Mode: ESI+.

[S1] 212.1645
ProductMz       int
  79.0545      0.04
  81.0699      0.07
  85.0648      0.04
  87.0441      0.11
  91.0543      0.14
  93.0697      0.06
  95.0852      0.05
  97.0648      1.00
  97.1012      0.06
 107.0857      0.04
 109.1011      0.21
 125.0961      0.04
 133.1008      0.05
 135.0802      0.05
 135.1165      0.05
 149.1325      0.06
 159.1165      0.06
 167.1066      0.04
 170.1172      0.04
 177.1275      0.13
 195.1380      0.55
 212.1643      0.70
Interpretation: Composition C12H22NO2+; not identified further. (p = 0.99). tR 4.4 min.
Assigned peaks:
81.0699 C6H9+
85.0648 C5H9O+
87.0441 C4H7O2+
91.0543 C7H7+
93.0697 C7H9+
95.0852 C7H11+
97.0648 C6H9O+
97.1012 C7H13+
107.0857 C8H11+
109.1011 C8H13+
133.1008 C10H13+ loss of C2H9NO2
135.0802 C9H11O+ loss of C3H11NO
135.1165 C10H15+ loss of C2H7NO2
149.1325 C11H17+ loss of CH5NO2
159.1165 C12H15+ loss of 2 H2O + NH3
167.1066 C10H15O2+ loss of C2H7N
177.1275 C12H17O+ loss of H2O + NH3
195.1380 C12H19O2+ loss of NH3
212.1643 C12H22NO2+ precursor

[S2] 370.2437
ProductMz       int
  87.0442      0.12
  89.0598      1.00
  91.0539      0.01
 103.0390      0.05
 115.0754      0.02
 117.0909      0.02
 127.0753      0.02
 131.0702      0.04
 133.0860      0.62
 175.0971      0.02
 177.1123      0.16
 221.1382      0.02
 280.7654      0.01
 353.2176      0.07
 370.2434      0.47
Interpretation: Likely formula C16H32O8 ([M+NH4]+, ion C16H36NO8+). (p = 0.89). tR 4.2 min.
Chance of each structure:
1,4,7,10,13,16,19,22-octaoxacyclotetracosane, C1COCCOCCOCCOCCOCCOCCOCCO1 as [M+NH4]+, p=0.35
NCCOCCOCCOCCOCCOCCOCCOCCO as [M+H]+, p=0.04
other, p=0.61
Assigned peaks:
87.0442 C4H7O2+
89.0598 C4H9O2+
103.0390 C4H7O3+
131.0702 C6H11O3+
133.0860 C6H13O3+
177.1123 C8H17O4+
353.2176 C16H33O8+ loss of NH3
370.2434 C16H36NO8+ precursor

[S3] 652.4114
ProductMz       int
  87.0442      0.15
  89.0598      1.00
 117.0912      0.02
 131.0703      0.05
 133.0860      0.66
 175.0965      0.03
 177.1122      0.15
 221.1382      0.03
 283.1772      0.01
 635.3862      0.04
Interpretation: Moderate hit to HO-PEG14-OH, OCCOCCOCCOCCOCCOCCOCCOCCOCCOCCOCCOCCOCCOCCO; C28H58O15 as [M+NH4]+. The formula is firmer than the structure. tR 4.6 min.
Assigned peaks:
87.0442 C4H7O2+
89.0598 C4H9O2+
117.0912 C6H13O2+
131.0703 C6H11O3+
133.0860 C6H13O3+
175.0965 C8H15O4+
177.1122 C8H17O4+
221.1382 C10H21O5+
635.3862 C28H59O15+ loss of NH3

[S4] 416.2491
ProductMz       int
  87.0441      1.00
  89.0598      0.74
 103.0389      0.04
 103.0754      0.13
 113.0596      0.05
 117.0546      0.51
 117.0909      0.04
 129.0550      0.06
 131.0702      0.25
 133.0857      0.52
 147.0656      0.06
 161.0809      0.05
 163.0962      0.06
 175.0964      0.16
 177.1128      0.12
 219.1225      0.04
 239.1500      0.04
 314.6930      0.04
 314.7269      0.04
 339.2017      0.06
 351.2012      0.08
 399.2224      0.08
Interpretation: Likely formula C17H34O10 ([M+NH4]+, ion C17H38NO10+). (p = 0.92). tR 4.2 min.
Chance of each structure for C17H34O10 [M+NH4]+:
COC(=O)COCCOCCOCCOCCOCCOCCOCCO, p=0.21
O=COCCOCCOCCOCCOCCOCCOCCOCCO (in silico), p=0.10
O=C(O)CCOCCOCCOCCOCCOCCOCCOCCO, p=0.05
other, p=0.64
Assigned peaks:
87.0441 C4H7O2+
89.0598 C4H9O2+
103.0754 C5H11O2+
113.0596 C6H9O2+
117.0546 C5H9O3+
129.0550 C6H9O3+
131.0702 C6H11O3+
133.0857 C6H13O3+
147.0656 C6H11O4+
161.0809 C7H13O4+
163.0962 C7H15O4+
175.0964 C8H15O4+
177.1128 C8H17O4+
339.2017 C15H31O8+ loss of C2H7NO2
351.2012 C16H31O8+ loss of CH7NO2
399.2224 C17H35O10+ loss of NH3

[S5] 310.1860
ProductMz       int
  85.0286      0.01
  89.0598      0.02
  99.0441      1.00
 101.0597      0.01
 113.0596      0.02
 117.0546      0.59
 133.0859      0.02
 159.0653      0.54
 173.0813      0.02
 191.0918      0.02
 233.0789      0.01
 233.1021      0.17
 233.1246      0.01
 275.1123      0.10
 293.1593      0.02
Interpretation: Tentative composition C13H28NO7+. (p = 0.81). tR 4.3 min.
Assigned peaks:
99.0441 C5H7O2+
117.0546 C5H9O3+
159.0653 C7H11O4+
233.1021 C10H17O6+ loss of C3H11NO

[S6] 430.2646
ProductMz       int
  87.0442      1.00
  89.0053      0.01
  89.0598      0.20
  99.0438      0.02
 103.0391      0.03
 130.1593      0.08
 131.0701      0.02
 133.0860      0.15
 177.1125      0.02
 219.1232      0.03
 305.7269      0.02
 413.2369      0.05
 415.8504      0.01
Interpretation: Composition C18H40NO10+; not identified further. (p = 1.00). tR 4.5 min.
Assigned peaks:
87.0442 C4H7O2+
89.0598 C4H9O2+
133.0860 C6H13O3+

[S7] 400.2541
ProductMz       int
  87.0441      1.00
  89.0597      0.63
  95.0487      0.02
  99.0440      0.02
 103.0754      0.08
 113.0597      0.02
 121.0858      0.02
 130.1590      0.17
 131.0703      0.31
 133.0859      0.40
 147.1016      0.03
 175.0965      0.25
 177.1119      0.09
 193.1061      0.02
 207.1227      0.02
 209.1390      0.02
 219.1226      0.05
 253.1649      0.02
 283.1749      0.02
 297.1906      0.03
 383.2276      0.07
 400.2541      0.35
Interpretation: Likely formula C17H34O9 ([M+NH4]+, ion C17H38NO9+). (p = 0.98). tR 4.4 min.
Chance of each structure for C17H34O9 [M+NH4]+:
COCCOCCOCCOCCOCCOCCOCCC(=O)OC, p=0.30
other, p=0.70
Assigned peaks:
87.0441 C4H7O2+
89.0597 C4H9O2+
103.0754 C5H11O2+
131.0703 C6H11O3+
133.0859 C6H13O3+
175.0965 C8H15O4+
177.1119 C8H17O4+
219.1226 C10H19O5+
383.2276 C17H35O9+ loss of NH3
400.2541 C17H38NO9+ precursor

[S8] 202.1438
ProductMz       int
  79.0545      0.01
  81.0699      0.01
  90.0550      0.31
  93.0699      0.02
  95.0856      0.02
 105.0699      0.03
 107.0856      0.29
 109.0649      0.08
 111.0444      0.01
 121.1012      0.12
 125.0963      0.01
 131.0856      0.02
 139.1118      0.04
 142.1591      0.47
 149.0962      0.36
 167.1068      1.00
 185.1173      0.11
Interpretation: Composition C10H20NO3+; not identified further. Likely class: Lactones. (p = 1.00). tR 4.6 min.
Assigned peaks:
107.0856 C8H11+ loss of C2H9NO3
109.0649 C7H9O+ loss of C3H11NO2
121.1012 C9H13+ loss of CH7NO3
139.1118 C9H15O+ loss of CH5NO2
149.0962 C10H13O+ loss of 2 H2O + NH3
167.1068 C10H15O2+ loss of H2O + NH3
185.1173 C10H17O3+ loss of NH3

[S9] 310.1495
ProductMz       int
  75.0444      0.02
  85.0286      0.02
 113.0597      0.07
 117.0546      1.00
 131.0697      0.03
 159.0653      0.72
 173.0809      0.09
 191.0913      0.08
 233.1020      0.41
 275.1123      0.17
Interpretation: Likely formula C12H20O8 ([M+NH4]+, ion C12H24NO8+). Likely class: Glycerolipids. (p = 0.99). tR 4.5 min.
Chance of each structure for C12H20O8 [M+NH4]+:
[3-(2,3-diacetyloxypropoxy)-2-hydroxypropyl] acetate, CC(=O)OCC(O)COCC(COC(C)=O)OC(C)=O, p=0.23
CC(=O)OCC(COCC(CO)OC(C)=O)OC(C)=O, p=0.21
other, p=0.56
Assigned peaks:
113.0597 C6H9O2+
117.0546 C5H9O3+
159.0653 C7H11O4+
173.0809 C8H13O4+
191.0913 C8H15O5+
233.1020 C10H17O6+ loss of C2H7NO2
275.1123 C12H19O7+ loss of H2O + NH3

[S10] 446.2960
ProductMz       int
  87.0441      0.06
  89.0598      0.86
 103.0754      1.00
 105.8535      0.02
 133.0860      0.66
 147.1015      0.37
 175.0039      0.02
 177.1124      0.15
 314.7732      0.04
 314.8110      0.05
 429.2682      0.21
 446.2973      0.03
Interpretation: Likely formula C19H40O10 ([M+NH4]+, ion C19H44NO10+). Likely class: Organooxygen compounds. (p = 0.98). tR 4.2 min.
Chance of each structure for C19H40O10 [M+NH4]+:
nonaethylene glycol monomethyl ether, COCCOCCOCCOCCOCCOCCOCCOCCOCCO, p=0.50
other, p=0.50
Assigned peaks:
87.0441 C4H7O2+
89.0598 C4H9O2+
103.0754 C5H11O2+
133.0860 C6H13O3+
147.1015 C7H15O3+
177.1124 C8H17O4+
446.2973 C19H44NO10+ precursor

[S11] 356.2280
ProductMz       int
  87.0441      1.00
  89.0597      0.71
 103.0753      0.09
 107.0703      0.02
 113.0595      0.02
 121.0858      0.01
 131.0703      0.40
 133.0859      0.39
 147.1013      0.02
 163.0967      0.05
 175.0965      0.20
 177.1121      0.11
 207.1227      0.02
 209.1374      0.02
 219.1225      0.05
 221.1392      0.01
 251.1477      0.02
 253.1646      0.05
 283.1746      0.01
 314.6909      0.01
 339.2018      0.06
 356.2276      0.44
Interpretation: Likely formula C15H30O8 ([M+NH4]+, ion C15H34NO8+). (p = 0.92). tR 4.2 min.
Chance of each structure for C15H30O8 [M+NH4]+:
COCCOCCOCCOCCOCCOCCC(=O)OC, p=0.40
COCCOCCOCCOCCOCCOCCOCC=O, p=0.04
other, p=0.56
Assigned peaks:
87.0441 C4H7O2+
89.0597 C4H9O2+
103.0753 C5H11O2+
131.0703 C6H11O3+
133.0859 C6H13O3+
163.0967 C7H15O4+
175.0965 C8H15O4+
177.1121 C8H17O4+
253.1646 C11H25O6+
339.2018 C15H31O8+ loss of NH3
356.2276 C15H34NO8+ precursor

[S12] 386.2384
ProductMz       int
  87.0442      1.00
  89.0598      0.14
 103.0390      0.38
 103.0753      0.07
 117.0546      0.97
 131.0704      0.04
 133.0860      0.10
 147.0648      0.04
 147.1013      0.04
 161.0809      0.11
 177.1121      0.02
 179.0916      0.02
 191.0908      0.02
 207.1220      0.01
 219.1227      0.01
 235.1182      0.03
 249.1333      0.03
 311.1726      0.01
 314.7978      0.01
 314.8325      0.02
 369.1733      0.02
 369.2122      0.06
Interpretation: Likely formula C16H32O9 ([M+NH4]+, ion C16H36NO9+). (p = 0.98). tR 4.1 min.
Chance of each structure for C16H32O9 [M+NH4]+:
COC(=O)CCOCCOCCOCCOCCOCCOCCO, p=0.18
COCCOCCOCCOCCOCCOCCOCC(=O)OC, p=0.04
COCCOCCOCCOCCOCCOCCOCCC(=O)O, p=0.03
other, p=0.75
Assigned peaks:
87.0442 C4H7O2+
89.0598 C4H9O2+
103.0390 C4H7O3+
103.0753 C5H11O2+
117.0546 C5H9O3+
133.0860 C6H13O3+
147.0648 C6H11O4+
161.0809 C7H13O4+
369.2122 C16H33O9+ loss of NH3

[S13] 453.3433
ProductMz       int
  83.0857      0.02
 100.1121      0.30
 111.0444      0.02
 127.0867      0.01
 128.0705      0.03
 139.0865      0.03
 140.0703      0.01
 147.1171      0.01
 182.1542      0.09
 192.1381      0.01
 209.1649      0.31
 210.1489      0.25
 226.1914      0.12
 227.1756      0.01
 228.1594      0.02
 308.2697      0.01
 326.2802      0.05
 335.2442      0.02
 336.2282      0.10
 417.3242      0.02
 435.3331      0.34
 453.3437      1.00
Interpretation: Composition C24H45N4O4+; not identified further. (p = 1.00). tR 4.4 min.
Assigned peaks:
83.0857 C6H11+
100.1121 C6H14N+
111.0444 C6H7O2+
128.0705 C6H10NO2+
139.0865 C7H11N2O+
182.1542 C11H20NO+
209.1649 C12H21N2O+
210.1489 C12H20NO2+
226.1914 C12H24N3O+
227.1756 C12H23N2O2+
228.1594 C12H22NO3+
326.2802 C18H36N3O2+
335.2442 C18H31N4O2+
336.2282 C18H30N3O3+
435.3331 C24H43N4O3+ loss of H2O
453.3437 C24H45N4O4+ precursor

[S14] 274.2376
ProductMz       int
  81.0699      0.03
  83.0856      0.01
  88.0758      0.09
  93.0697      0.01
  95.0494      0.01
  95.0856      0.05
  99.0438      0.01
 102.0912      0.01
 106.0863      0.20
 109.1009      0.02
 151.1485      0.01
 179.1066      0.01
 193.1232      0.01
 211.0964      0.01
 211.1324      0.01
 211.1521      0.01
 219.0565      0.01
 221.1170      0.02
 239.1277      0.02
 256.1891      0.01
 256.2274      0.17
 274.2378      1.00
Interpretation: Composition C15H32NO3+; not identified further. (p = 1.00). tR 4.1 min.
Assigned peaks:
81.0699 C6H9+
83.0856 C6H11+
88.0758 C4H10NO+
95.0856 C7H11+
99.0438 C5H7O2+
102.0912 C5H12NO+
106.0863 C4H12NO2+
109.1009 C8H13+
256.2274 C15H30NO2+ loss of H2O
274.2378 C15H32NO3+ precursor

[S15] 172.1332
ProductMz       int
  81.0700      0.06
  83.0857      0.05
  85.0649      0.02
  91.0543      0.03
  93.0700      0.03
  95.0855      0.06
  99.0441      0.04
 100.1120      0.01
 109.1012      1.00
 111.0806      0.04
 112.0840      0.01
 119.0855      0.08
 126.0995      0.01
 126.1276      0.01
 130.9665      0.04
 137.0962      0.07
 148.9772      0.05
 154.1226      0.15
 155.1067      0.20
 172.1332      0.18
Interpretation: Likely formula C9H14O2 ([M+NH4]+, ion C9H18NO2+). (p = 0.82). tR 4.1 min.
Assigned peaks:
81.0700 C6H9+ loss of C3H9NO2
83.0857 C6H11+ loss of C3H7NO2
95.0855 C7H11+ loss of C2H7NO2
99.0441 C5H7O2+ loss of C4H11N
109.1012 C8H13+ loss of CH5NO2
119.0855 C9H11+ loss of 2 H2O + NH3
137.0962 C9H13O+ loss of H2O + NH3
154.1226 C9H16NO+ loss of H2O
155.1067 C9H15O2+ loss of NH3
172.1332 C9H18NO2+ precursor

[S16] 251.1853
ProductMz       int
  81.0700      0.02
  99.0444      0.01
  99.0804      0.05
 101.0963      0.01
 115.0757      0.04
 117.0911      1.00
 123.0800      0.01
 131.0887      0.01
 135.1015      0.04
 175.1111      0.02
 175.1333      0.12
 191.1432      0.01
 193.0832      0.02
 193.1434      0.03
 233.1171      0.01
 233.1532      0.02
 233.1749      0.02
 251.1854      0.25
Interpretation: Likely formula C12H26O5 ([M+H]+, ion C12H27O5+). (p = 1.00). tR 4.5 min.
Chance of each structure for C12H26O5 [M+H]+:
CC(O)COCC(C)OC(C)COCC(C)O, p=0.29
Tetrapropylene glycol, CC(O)COC(C)COC(C)COC(C)CO, p=0.18
CC(O)COC(C)COCC(C)OCC(C)O, p=0.17
1-[2-[2-(2-hydroxypropoxy)propoxy]propoxy]propan-2-ol, CC(O)COCC(C)OCC(C)OCC(C)O, p=0.09
3-[3-[3-(3-hydroxypropoxy)propoxy]propoxy]propan-1-ol, OCCCOCCCOCCCOCCCO, p=0.09
other, p=0.18
Assigned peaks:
99.0804 C6H11O+
117.0911 C6H13O2+
135.1015 C6H15O3+
175.1333 C9H19O3+ loss of C3H8O2
251.1854 C12H27O5+ precursor

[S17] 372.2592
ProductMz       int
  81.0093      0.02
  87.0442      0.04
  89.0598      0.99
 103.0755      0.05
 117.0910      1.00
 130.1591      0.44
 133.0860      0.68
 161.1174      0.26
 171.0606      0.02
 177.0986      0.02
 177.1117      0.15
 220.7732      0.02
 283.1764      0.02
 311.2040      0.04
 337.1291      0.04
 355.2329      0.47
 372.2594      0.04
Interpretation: Composition C16H38NO8+; not identified further. Likely class: Organooxygen compounds. (p = 1.00). tR 4.3 min.
Assigned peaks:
89.0598 C4H9O2+
103.0755 C5H11O2+
117.0910 C6H13O2+
133.0860 C6H13O3+
161.1174 C8H17O3+
177.1117 C8H17O4+
355.2329 C16H35O8+ loss of NH3
372.2594 C16H38NO8+ precursor

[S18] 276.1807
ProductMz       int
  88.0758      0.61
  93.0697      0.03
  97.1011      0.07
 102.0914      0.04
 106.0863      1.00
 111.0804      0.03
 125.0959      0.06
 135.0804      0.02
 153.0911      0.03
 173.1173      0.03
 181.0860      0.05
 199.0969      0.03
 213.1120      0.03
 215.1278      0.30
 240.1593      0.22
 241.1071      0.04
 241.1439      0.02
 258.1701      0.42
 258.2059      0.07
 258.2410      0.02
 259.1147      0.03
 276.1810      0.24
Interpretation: Likely formula C13H25NO5 ([M+H]+, ion C13H26NO5+). (p = 0.98). tR 4.1 min.
Chance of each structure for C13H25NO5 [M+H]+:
O=C(O)CCCCCCCC(=O)OCCNCCO (in silico), p=0.19
O=C(O)CCCCCCCC(=O)N(CCO)CCO (in silico), p=0.05
other, p=0.76
Assigned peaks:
88.0758 C4H10NO+
97.1011 C7H13+
106.0863 C4H12NO2+
125.0959 C8H13O+
181.0860 C10H13O3+ loss of C3H13NO2
215.1278 C11H19O4+ loss of C2H7NO
240.1593 C13H22NO3+ loss of 2 H2O
258.1701 C13H24NO4+ loss of H2O
276.1810 C13H26NO5+ precursor

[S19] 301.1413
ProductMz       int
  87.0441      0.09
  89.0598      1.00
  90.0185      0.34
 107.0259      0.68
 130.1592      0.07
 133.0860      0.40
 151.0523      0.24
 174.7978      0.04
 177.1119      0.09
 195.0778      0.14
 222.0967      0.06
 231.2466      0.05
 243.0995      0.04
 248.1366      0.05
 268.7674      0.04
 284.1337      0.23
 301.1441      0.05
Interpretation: Likely formula C12H25ClO6 ([M+H]+, ion C12H26ClO6+). Likely class: Organooxygen compounds. (p = 0.92). tR 4.3 min.
Chance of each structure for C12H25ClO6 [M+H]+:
OCCOCCOCCOCCOCCOCCCl, p=0.48
other, p=0.52
Assigned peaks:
87.0441 C4H7O2+
89.0598 C4H9O2+
107.0259 C4H8ClO+
133.0860 C6H13O3+
151.0523 C6H12ClO2+
177.1119 C8H17O4+
195.0778 C8H16ClO3+
243.0995 C9H20ClO5+ loss of C3H6O
301.1441 C12H26ClO6+ precursor

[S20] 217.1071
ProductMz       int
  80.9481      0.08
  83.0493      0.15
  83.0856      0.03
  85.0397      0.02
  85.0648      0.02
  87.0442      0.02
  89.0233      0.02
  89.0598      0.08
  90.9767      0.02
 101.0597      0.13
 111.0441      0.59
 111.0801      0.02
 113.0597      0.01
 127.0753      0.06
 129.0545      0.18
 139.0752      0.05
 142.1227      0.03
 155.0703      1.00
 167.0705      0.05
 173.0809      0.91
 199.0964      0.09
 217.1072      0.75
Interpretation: Composition C10H17O5+; not identified further. (p = 0.99). tR 4.4 min.
Assigned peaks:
83.0493 C5H7O+
89.0598 C4H9O2+
101.0597 C5H9O2+
111.0441 C6H7O2+
127.0753 C7H11O2+ loss of C3H6O3
129.0545 C6H9O3+ loss of C4H8O2
139.0752 C8H11O2+ loss of C2H6O3
155.0703 C8H11O3+ loss of C2H6O2
167.0705 C9H11O3+ loss of CH6O2
173.0809 C8H13O4+ loss of C2H4O
199.0964 C10H15O4+ loss of H2O
217.1072 C10H17O5+ precursor

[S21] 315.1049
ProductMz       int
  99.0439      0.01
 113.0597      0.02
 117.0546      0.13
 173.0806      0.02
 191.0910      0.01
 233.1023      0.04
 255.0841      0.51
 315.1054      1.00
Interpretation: Likely formula C12H20O8 ([M+Na]+, ion C12H20NaO8+). (p = 1.00). tR 4.5 min.
Chance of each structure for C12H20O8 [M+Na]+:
[3-(2,3-diacetyloxypropoxy)-2-hydroxypropyl] acetate, CC(=O)OCC(O)COCC(COC(C)=O)OC(C)=O, p=0.33
CC(=O)OCC(COCC(CO)OC(C)=O)OC(C)=O, p=0.16
[2-(2,3-diacetyloxypropoxy)-3-hydroxypropyl] acetate, CC(=O)OCC(CO)OCC(COC(C)=O)OC(C)=O, p=0.09
[3-acetyloxy-2-(2-acetyloxy-1-methoxyethoxy)propyl] acetate, COC(COC(C)=O)OC(COC(C)=O)COC(C)=O, p=0.03
other, p=0.39
Assigned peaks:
117.0546 C5H9O3+
173.0806 C8H13O4+
233.1023 C10H17O6+ loss of C2H3NaO2
255.0841 C10H16NaO6+ loss of C2H4O2
315.1054 C12H20NaO8+ precursor

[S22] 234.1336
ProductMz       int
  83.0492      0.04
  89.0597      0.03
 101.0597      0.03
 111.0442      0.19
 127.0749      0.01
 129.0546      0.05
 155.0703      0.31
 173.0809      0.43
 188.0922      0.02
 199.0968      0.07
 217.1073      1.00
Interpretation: Composition C10H20NO5+; not identified further. (p = 1.00). tR 4.5 min.
Assigned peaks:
111.0442 C6H7O2+
129.0546 C6H9O3+
155.0703 C8H11O3+ loss of C2H9NO2
173.0809 C8H13O4+ loss of C2H7NO
199.0968 C10H15O4+ loss of H2O + NH3
217.1073 C10H17O5+ loss of NH3

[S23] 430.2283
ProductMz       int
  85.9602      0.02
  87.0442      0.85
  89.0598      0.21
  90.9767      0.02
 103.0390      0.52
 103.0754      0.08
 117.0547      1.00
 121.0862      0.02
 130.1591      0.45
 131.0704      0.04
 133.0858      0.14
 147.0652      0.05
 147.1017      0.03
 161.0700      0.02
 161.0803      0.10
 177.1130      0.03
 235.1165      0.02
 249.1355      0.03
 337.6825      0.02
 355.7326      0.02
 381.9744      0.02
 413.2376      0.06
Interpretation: Composition C17H36NO11+; not identified further. (p = 0.96). tR 4.4 min.
Assigned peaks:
87.0442 C4H7O2+
89.0598 C4H9O2+
103.0390 C4H7O3+
103.0754 C5H11O2+
117.0547 C5H9O3+
131.0704 C6H11O3+
133.0858 C6H13O3+
147.0652 C6H11O4+
161.0803 C7H13O4+

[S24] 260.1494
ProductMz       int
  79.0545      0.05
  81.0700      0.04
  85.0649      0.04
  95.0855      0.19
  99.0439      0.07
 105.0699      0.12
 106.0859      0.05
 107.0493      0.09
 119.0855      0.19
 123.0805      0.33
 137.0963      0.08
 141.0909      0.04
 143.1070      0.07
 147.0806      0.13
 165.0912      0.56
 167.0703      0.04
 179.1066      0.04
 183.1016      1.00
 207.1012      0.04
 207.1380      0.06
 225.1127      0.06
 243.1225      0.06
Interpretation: Composition C12H22NO5+; not identified further. (p = 1.00). tR 4.5 min.
Assigned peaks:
79.0545 C6H7+
81.0700 C6H9+
85.0649 C5H9O+
95.0855 C7H11+
99.0439 C5H7O2+
105.0699 C8H9+
107.0493 C7H7O+
119.0855 C9H11+
123.0805 C8H11O+
137.0963 C9H13O+
141.0909 C8H13O2+
143.1070 C8H15O2+
147.0806 C10H11O+
165.0912 C10H13O2+ loss of C2H9NO3
183.1016 C10H15O3+ loss of C2H7NO2
225.1127 C12H17O4+ loss of H2O + NH3
243.1225 C12H19O5+ loss of NH3

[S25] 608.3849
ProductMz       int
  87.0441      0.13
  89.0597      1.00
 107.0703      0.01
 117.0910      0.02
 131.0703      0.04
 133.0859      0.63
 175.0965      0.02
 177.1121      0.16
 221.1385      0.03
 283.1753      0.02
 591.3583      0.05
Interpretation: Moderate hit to HO-PEG13-OH, C(O)COCCOCCOCCOCCOCCOCCOCCOCCOCCOCCOCCOCCO; C26H54O14 as [M+NH4]+. The formula is firmer than the structure. tR 4.4 min.
Assigned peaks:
87.0441 C4H7O2+
89.0597 C4H9O2+
117.0910 C6H13O2+
133.0859 C6H13O3+
177.1121 C8H17O4+
221.1385 C10H21O5+

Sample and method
Source given for the study: Ocean Environmental Samples
Acquired on: Q Exactive
Method: Q Exactive LC-MS
Data set: 220420 PlumesBlooms EnvMetabOrbi
Accession: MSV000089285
